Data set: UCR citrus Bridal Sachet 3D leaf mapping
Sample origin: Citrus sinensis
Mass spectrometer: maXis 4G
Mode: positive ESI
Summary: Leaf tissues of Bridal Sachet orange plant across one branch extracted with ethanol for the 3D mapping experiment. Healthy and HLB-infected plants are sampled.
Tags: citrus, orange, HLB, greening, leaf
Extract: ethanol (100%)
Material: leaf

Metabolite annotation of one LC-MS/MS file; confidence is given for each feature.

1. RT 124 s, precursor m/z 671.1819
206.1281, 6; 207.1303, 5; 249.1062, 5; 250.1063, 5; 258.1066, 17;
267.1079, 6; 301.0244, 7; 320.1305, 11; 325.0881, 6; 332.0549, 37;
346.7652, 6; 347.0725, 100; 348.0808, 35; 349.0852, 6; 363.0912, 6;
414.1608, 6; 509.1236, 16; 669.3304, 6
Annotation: Likely formula C29H34O18 ([M+H]+, ion C29H35O18+). Class: Flavonoids.

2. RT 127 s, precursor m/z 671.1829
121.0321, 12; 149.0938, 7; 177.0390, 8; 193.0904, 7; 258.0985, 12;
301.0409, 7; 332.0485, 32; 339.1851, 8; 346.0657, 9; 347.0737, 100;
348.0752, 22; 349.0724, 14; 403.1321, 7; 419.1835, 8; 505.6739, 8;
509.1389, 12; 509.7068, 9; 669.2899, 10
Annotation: Ion formula C29H35O18+; adduct and structure open. Class: Flavonoids.

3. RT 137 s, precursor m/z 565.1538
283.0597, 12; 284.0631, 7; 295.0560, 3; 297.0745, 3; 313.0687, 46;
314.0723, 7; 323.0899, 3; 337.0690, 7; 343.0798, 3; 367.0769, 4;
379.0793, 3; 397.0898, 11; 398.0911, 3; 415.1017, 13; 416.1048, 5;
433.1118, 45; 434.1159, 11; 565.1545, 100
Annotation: Peaks explained: 433.1118 C21H21O10+, 313.0687 C17H13O6+. Ion formula C26H29O14+; adduct and structure open. Class: Flavonoids.

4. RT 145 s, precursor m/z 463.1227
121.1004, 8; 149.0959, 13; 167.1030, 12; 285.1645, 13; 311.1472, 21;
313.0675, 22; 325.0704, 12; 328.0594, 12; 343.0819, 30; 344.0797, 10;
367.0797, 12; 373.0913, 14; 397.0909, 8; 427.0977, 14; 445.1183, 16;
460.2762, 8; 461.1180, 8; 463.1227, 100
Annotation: Peaks explained: 343.0819 C18H15O7+, 313.0675 C17H13O6+. Ion formula C22H23O11+; adduct and structure open.

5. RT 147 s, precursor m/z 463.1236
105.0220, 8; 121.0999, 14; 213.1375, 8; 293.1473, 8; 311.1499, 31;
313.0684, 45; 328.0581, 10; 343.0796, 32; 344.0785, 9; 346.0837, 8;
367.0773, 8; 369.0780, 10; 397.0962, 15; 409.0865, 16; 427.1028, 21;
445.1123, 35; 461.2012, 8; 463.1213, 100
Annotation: Main product ions: 445.1123 C22H21O10+, 427.1028 C22H19O9+, 409.0865 C22H17O8+, 343.0796 C18H15O7+, 313.0684 C17H13O6+, 121.0999 C9H13+. Ion formula C22H23O11+; adduct and structure open. Class: Flavonoids.

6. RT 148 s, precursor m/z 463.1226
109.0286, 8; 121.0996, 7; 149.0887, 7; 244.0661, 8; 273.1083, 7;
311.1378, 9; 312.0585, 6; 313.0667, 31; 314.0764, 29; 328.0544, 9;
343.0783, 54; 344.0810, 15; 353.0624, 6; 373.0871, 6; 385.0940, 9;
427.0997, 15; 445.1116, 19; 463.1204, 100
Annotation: Ion formula C22H23O11+; adduct and structure open.

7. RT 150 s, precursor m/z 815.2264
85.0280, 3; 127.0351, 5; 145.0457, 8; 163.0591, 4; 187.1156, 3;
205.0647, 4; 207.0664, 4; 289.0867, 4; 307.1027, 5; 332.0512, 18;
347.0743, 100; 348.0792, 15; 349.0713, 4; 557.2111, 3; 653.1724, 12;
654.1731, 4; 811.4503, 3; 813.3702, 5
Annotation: Assigned ions: 347.0743 C17H15O8+, 307.1027 C12H19O9+. Likely formula C35H42O22 ([M+H]+, ion C35H43O22+).
Structure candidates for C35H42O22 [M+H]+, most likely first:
COc1cc(-c2oc3c(OC)c(O)cc(O)c3c(=O)c2OC2OC(COC(=O)CC(C)(O)CC(=O)OC3OC(CO)C(O)C(O)C3O)C(O)C(O)C2O)ccc1O (16%)
other (84%)

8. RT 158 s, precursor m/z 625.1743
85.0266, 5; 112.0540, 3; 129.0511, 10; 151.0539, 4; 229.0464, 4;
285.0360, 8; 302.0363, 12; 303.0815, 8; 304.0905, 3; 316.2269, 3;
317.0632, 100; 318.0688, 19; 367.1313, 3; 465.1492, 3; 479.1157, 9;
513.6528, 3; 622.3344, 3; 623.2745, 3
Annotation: Peaks explained: 479.1157 C22H23O12+, 317.0632 C16H13O7+. Level 3: C28H32O16 | [M+H]+ | isorhamnetin-3-O-rutinoside or isomer | COc1cc(-c2oc3cc(O)cc(O)c3c(=O)c2OC2OC(COC3OC(C)C(O)C(O)C3O)C(O)C(O)C2O)ccc1O Ambiguous: Isorhamnetin 3-O-neohesperidoside (COc1cc(-c2oc3cc(O)cc(O)c3c(=O)c2OC2OC(CO)C(O)C(O)C2OC2OC(C)C(O)C(O)C2O)ccc1O) fits too. Belongs to Phenylpropanoids and polyketides > Flavonoids.

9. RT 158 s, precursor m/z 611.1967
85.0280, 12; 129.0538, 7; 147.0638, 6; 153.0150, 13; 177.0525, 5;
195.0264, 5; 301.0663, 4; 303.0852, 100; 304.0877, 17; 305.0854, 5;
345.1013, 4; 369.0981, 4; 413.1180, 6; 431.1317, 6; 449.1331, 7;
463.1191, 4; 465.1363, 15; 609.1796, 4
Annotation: Main product ions: 431.1317 C22H23O9+, 303.0852 C16H15O6+, 129.0538 C6H9O3+, 85.0280 C4H5O2+. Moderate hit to Hesperidin, c1(OC2OC(COC3OC(C)C(O)C(O)C3O)C(O)C(O)C2O)cc(O)c2c(c1)OC(c1ccc(OC)c(O)c1)CC2=O; C28H34O15 as [M+H]+. The formula is firmer than the structure. Ambiguous: Neohesperidin (COc1ccc(C2CC(=O)c3c(O)cc(OC4OC(CO)C(O)C(O)C4OC4OC(C)C(O)C(O)C4O)cc3O2)cc1O) fits too. (Phenylpropanoids and polyketides > Flavonoids)

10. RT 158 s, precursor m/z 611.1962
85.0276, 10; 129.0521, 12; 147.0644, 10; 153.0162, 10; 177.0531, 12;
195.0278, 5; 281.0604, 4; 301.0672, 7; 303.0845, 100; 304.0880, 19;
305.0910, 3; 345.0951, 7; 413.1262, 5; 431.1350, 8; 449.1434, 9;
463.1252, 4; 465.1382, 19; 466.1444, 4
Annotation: Fragments: 465.1382 C22H25O11+, 303.0845 C16H15O6+, 177.0531 C10H9O3+, 153.0162 C7H5O4+, 147.0644 C6H11O4+, 85.0276 C4H5O2+. [M+H]+ of C28H34O15. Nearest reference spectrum Hesperidin, COc1ccc(C2CC(=O)c3c(O)cc(OC4OC(COC5OC(C)C(O)C(O)C5O)C(O)C(O)C4O)cc3O2)cc1O; the fit is partial, so an isomer is as likely. The spectrum does not separate it from 7-[(2-O-alpha-L-Rhamnopyranosyl-beta-D-glucopyranosyl)oxy]-4',5-dihydroxy-3'-methoxyflavanone (COc1cc(C2CC(=O)c3c(O)cc(OC4OC(CO)C(O)C(O)C4OC4OC(C)C(O)C(O)C4O)cc3O2)ccc1O). Belongs to Flavonoids.

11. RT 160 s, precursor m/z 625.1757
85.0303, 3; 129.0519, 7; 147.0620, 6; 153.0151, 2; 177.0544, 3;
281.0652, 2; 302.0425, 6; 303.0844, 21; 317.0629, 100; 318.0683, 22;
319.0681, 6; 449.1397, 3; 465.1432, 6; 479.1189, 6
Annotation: Assigned ions: 479.1189 C22H23O12+, 317.0629 C16H13O7+, 303.0844 C16H15O6+. Ion formula C28H33O16+; adduct and structure open. Class: Flavonoids.

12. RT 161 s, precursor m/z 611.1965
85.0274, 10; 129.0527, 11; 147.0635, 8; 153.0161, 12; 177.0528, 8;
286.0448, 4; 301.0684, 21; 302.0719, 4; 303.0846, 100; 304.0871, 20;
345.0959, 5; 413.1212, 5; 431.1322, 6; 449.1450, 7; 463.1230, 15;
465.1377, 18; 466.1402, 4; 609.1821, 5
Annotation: The precursor loses C6H10O4 (an anhydro-deoxyhexose) to 465.1377. Tentative: Hesperidin (C28H34O15, [M+H]+), COc1ccc(C2CC(=O)c3c(O)cc(OC4OC(COC5OC(C)C(O)C(O)C5O)C(O)C(O)C4O)cc3O2)cc1O, or a close isomer. Ambiguous: Neohesperidin (COc1ccc(C2CC(=O)c3c(O)cc(OC4OC(CO)C(O)C(O)C4OC4OC(C)C(O)C(O)C4O)cc3O2)cc1O) fits too. Class: Phenylpropanoids and polyketides > Flavonoids.

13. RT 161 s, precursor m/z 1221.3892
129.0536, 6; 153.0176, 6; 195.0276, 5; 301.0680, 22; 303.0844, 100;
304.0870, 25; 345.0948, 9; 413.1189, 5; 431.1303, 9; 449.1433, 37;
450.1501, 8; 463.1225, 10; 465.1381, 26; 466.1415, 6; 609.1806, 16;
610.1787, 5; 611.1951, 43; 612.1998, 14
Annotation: Peaks explained: 465.1381 C22H25O11+, 463.1225 C22H23O11+, 449.1433 C22H25O10+, 345.0948 C18H17O7+, 303.0844 C16H15O6+, 301.0680 C16H13O6+. Ion formula C56H69O30+; adduct and structure open. Class: Flavonoids.
Structure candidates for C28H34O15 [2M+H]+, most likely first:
Hesperidin, COc1ccc(C2CC(=O)c3c(O)cc(OC4OC(COC5OC(C)C(O)C(O)C5O)C(O)C(O)C4O)cc3O2)cc1O (30%)
Neohesperidin, COc1ccc(C2CC(=O)c3c(O)cc(OC4OC(CO)C(O)C(O)C4OC4OC(C)C(O)C(O)C4O)cc3O2)cc1O (15%)
Clematin, COc1cc(C2CC(=O)c3c(O)cc(OC4OC(COC5OC(C)C(O)C(O)C5O)C(O)C(O)C4O)cc3O2)ccc1O (4%)
other (51%)

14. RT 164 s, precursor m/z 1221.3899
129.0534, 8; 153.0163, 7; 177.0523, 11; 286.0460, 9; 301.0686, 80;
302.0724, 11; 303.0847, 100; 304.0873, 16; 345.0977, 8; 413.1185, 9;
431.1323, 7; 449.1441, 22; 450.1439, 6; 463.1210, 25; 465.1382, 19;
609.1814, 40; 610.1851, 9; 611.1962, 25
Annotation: Fragments: 303.0847 C16H15O6+, 301.0686 C16H13O6+. Ion formula C56H69O30+; adduct and structure open. Class: Flavonoids.
Structure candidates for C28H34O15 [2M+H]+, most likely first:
Hesperidin, COc1ccc(C2CC(=O)c3c(O)cc(OC4OC(COC5OC(C)C(O)C(O)C5O)C(O)C(O)C4O)cc3O2)cc1O (30%)
Neohesperidin, COc1ccc(C2CC(=O)c3c(O)cc(OC4OC(CO)C(O)C(O)C4OC4OC(C)C(O)C(O)C4O)cc3O2)cc1O (15%)
Clematin, COc1cc(C2CC(=O)c3c(O)cc(OC4OC(COC5OC(C)C(O)C(O)C5O)C(O)C(O)C4O)cc3O2)ccc1O (4%)
other (51%)

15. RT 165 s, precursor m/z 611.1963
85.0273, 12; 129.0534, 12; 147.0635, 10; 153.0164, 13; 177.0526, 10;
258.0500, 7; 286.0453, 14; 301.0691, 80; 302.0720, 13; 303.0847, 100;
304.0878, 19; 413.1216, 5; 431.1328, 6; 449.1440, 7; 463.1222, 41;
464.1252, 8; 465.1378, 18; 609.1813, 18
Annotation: The precursor loses C6H10O4 (an anhydro-deoxyhexose) to 465.1378. Level 3: C28H34O15 | [M+H]+ | Hesperidin or isomer | OC1C(Oc2cc(O)c3c(c2)OC(c2ccc(OC)c(O)c2)CC3=O)OC(COC2OC(C)C(O)C(O)C2O)C(O)C1O Ambiguous: Neohesperidin (COc1ccc(C2CC(=O)c3c(O)cc(OC4OC(CO)C(O)C(O)C4OC4OC(C)C(O)C(O)C4O)cc3O2)cc1O) fits too. (Flavonoids)

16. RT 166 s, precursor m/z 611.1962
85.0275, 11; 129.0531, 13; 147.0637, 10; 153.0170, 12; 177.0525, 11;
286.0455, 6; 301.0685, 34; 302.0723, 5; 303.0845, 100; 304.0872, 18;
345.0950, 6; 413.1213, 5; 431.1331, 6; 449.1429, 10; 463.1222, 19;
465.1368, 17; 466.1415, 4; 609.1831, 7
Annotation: Fragment formulas: 465.1368 C22H25O11+, 303.0845 C16H15O6+, 177.0525 C10H9O3+, 153.0170 C7H5O4+, 129.0531 C6H9O3+, 85.0275 C4H5O2+. Formula C28H34O15, ion [M+H]+. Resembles Hesperidin (COc1ccc(C2CC(=O)c3c(O)cc(OC4OC(COC5OC(C)C(O)C(O)C5O)C(O)C(O)C4O)cc3O2)cc1O) but not peak for peak; possibly an isomer. Ambiguous: Neohesperidin (COc1ccc(C2CC(=O)c3c(O)cc(OC4OC(CO)C(O)C(O)C4OC4OC(C)C(O)C(O)C4O)cc3O2)cc1O) fits too. Compound class: Phenylpropanoids and polyketides / Flavonoids.

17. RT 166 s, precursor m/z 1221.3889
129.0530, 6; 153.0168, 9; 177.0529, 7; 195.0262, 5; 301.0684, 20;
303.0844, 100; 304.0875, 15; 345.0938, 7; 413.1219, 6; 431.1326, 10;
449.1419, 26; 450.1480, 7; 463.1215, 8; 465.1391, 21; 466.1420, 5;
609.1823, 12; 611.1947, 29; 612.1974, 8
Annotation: Assigned ions: 463.1215 C22H23O11+, 449.1419 C22H25O10+, 431.1326 C22H23O9+, 303.0844 C16H15O6+, 301.0684 C16H13O6+, 153.0168 C7H5O4+. Ion formula C56H69O30+; adduct and structure open. Class: Flavonoids.
Structure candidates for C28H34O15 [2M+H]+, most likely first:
Hesperidin, COc1ccc(C2CC(=O)c3c(O)cc(OC4OC(COC5OC(C)C(O)C(O)C5O)C(O)C(O)C4O)cc3O2)cc1O (30%)
Neohesperidin, COc1ccc(C2CC(=O)c3c(O)cc(OC4OC(CO)C(O)C(O)C4OC4OC(C)C(O)C(O)C4O)cc3O2)cc1O (15%)
Clematin, COc1cc(C2CC(=O)c3c(O)cc(OC4OC(COC5OC(C)C(O)C(O)C5O)C(O)C(O)C4O)cc3O2)ccc1O (4%)
other (51%)

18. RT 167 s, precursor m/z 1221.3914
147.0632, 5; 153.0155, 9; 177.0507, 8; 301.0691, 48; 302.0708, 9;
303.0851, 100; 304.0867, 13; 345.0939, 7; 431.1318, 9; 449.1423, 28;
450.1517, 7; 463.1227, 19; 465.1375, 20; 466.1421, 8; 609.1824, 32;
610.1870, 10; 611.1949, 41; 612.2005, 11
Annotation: Main product ions: 465.1375 C22H25O11+, 449.1423 C22H25O10+, 303.0851 C16H15O6+, 301.0691 C16H13O6+. Ion formula C56H69O30+; adduct and structure open. Class: Flavonoids.
Structure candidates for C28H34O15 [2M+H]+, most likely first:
Hesperidin, COc1ccc(C2CC(=O)c3c(O)cc(OC4OC(COC5OC(C)C(O)C(O)C5O)C(O)C(O)C4O)cc3O2)cc1O (30%)
Neohesperidin, COc1ccc(C2CC(=O)c3c(O)cc(OC4OC(CO)C(O)C(O)C4OC4OC(C)C(O)C(O)C4O)cc3O2)cc1O (15%)
Clematin, COc1cc(C2CC(=O)c3c(O)cc(OC4OC(COC5OC(C)C(O)C(O)C5O)C(O)C(O)C4O)cc3O2)ccc1O (4%)
other (51%)

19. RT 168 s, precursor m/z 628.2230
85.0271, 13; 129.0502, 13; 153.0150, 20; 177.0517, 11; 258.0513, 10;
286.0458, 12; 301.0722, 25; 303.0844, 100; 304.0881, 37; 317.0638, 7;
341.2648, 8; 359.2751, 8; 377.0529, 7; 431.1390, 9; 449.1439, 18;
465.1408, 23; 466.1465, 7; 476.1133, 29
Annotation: Main product ions: 449.1439 C22H25O10+, 431.1390 C15H27O14+, 303.0844 C16H15O6+, 85.0271 C4H5O2+. Ion formula C28H38NO15+; adduct and structure open.

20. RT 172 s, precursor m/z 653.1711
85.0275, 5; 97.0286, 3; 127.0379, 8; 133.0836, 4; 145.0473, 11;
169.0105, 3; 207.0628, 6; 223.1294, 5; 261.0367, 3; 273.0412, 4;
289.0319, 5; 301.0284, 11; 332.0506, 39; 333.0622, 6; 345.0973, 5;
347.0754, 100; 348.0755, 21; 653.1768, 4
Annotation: Fragment formulas: 347.0754 C17H15O8+, 207.0628 C11H11O4+, 127.0379 C6H7O3+. Likely formula C29H32O17 ([M+H]+, ion C29H33O17+).
Structure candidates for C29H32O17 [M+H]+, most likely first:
COc1cc(-c2oc3c(OC)c(O)cc(O)c3c(=O)c2OC2OC(COC(=O)CC(C)(O)CC(=O)O)C(O)C(O)C2O)ccc1O (29%)
COc1cc(-c2oc3cc(O)c(OC)c(O)c3c(=O)c2OC2OC(COC(=O)CC(C)(O)CC(=O)O)C(O)C(O)C2O)ccc1O (in silico) (7%)
other (64%)

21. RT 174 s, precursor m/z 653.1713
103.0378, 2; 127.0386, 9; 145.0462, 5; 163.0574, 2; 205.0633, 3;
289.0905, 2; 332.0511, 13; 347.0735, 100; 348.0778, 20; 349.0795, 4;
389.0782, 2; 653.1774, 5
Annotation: Fragments: 347.0735 C17H15O8+, 127.0386 C6H7O3+. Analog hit: Spinacetin 3-gentiobioside | COc1cc(-c2oc3cc(O)c(OC)c(O)c3c(=O)c2OC2OC(COC3OC(CO)C(O)C(O)C3O)C(O)C(O)C2O)ccc1O | [M+H]+ | delta -18.0106 | -H2O. Ion formula C29H33O17+. The scaffold is a hypothesis.

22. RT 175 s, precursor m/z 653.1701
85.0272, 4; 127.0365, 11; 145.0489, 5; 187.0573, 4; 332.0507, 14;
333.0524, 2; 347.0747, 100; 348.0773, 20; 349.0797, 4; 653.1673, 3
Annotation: Ion formula C29H33O17+; adduct and structure open.

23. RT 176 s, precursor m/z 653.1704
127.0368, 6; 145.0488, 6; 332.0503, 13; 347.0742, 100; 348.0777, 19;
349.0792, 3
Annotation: Main product ions: 347.0742 C17H15O8+, 145.0488 C6H9O4+. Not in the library, but it fragments like Spinacetin 3-gentiobioside (COc1cc(-c2oc3cc(O)c(OC)c(O)c3c(=O)c2OC2OC(COC3OC(CO)C(O)C(O)C3O)C(O)C(O)C2O)ccc1O) offset by -18.0106 = -H2O. That gives C29H33O17+. Probably water lost: an anhydro form, or an in-source dehydration ion of the same compound; the site is not known. Treat the relationship as a lead only.

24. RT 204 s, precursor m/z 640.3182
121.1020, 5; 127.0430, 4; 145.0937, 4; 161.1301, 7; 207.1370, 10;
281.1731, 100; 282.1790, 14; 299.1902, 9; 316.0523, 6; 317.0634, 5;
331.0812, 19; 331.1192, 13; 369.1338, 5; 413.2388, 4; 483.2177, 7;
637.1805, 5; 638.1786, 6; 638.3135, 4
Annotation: Ion C34H39FN9O3+; neutral C34H38FN9O3, RDBE 20; structure open.

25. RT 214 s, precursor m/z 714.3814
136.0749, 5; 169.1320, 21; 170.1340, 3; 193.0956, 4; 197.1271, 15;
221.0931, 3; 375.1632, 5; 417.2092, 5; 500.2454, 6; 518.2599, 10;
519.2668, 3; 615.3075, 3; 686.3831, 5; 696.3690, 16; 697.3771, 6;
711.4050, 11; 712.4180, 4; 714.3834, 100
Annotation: Likely formula C35H51N7O9 ([M+H]+, ion C35H52N7O9+). Class: Carboxylic acids and derivatives.
Structure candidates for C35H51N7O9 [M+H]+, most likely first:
CC(C)C1NC(=O)C2CCCN2C(=O)C(C(C)C)NC(=O)C2CCCN2C(=O)C(C(C)O)NC(=O)CNC(=O)C(Cc2ccc(O)cc2)NC1=O (in silico) (21%)
other (79%)

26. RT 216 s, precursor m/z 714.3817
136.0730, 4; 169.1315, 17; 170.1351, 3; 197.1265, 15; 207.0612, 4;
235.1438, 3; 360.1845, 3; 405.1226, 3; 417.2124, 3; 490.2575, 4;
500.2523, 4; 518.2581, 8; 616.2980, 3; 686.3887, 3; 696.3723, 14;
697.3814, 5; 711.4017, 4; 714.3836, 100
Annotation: Assigned ions: 696.3723 C35H50N7O8+, 686.3887 C34H52N7O8+, 616.2980 C30H42N5O9+, 500.2523 C25H34N5O6+. Likely formula C35H51N7O9 ([M+H]+, ion C35H52N7O9+). Class: Carboxylic acids and derivatives.
Structure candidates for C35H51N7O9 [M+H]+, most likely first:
CC(C)C1NC(=O)C2CCCN2C(=O)C(C(C)C)NC(=O)C2CCCN2C(=O)C(C(C)O)NC(=O)CNC(=O)C(Cc2ccc(O)cc2)NC1=O (in silico) (21%)
other (79%)

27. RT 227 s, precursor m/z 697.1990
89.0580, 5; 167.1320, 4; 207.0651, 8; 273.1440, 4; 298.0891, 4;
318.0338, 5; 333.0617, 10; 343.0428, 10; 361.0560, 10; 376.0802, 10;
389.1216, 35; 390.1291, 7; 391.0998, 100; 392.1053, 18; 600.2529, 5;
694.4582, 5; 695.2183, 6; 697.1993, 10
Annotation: Assigned ions: 391.0998 C19H19O9+, 389.1216 C20H21O8+, 361.0560 C17H13O9+, 343.0428 C17H11O8+, 333.0617 C16H13O8+, 207.0651 C11H11O4+. Likely formula C31H36O18 ([M+H]+, ion C31H37O18+).
Structure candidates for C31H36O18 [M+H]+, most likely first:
COc1cc(-c2oc3c(OC)c(O)c(OC)c(OC)c3c(=O)c2OC2OC(COC(=O)CC(C)(O)CC(=O)O)C(O)C(O)C2O)ccc1O (26%)
other (74%)

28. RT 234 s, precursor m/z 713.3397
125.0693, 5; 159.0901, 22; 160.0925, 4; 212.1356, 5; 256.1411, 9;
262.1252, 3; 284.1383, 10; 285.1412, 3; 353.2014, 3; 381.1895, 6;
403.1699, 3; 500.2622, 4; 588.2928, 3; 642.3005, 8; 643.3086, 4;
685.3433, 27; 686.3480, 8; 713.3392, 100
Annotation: Fragment formulas: 685.3433 C36H45N8O6+, 159.0901 C10H11N2+. Likely formula C37H44N8O7 ([M+H]+, ion C37H45N8O7+). Class: Carboxylic acids and derivatives.
Structure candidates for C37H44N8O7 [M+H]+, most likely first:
CC1NC(=O)CNC(=O)CNC(=O)C(Cc2ccccc2)NC(=O)C(Cc2c[nH]c3ccccc23)NC(=O)C2CCCN2C(=O)C2CCCN2C1=O (in silico) (21%)
other (79%)

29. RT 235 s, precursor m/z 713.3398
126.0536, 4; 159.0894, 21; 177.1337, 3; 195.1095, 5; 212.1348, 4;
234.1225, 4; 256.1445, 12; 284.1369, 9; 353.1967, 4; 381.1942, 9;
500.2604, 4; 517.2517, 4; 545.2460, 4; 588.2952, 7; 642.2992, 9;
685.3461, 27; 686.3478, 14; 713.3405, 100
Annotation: Fragments: 685.3461 C36H45N8O6+, 642.2992 C34H40N7O6+, 256.1445 C15H18N3O+, 234.1225 C12H16N3O2+, 212.1348 C5H18N5O4+, 126.0536 C6H8NO2+. Likely formula C37H44N8O7 ([M+H]+, ion C37H45N8O7+). Class: Carboxylic acids and derivatives.
Structure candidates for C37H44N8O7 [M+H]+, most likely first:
CC1NC(=O)CNC(=O)CNC(=O)C(Cc2ccccc2)NC(=O)C(Cc2c[nH]c3ccccc23)NC(=O)C2CCCN2C(=O)C2CCCN2C1=O (in silico) (21%)
other (79%)
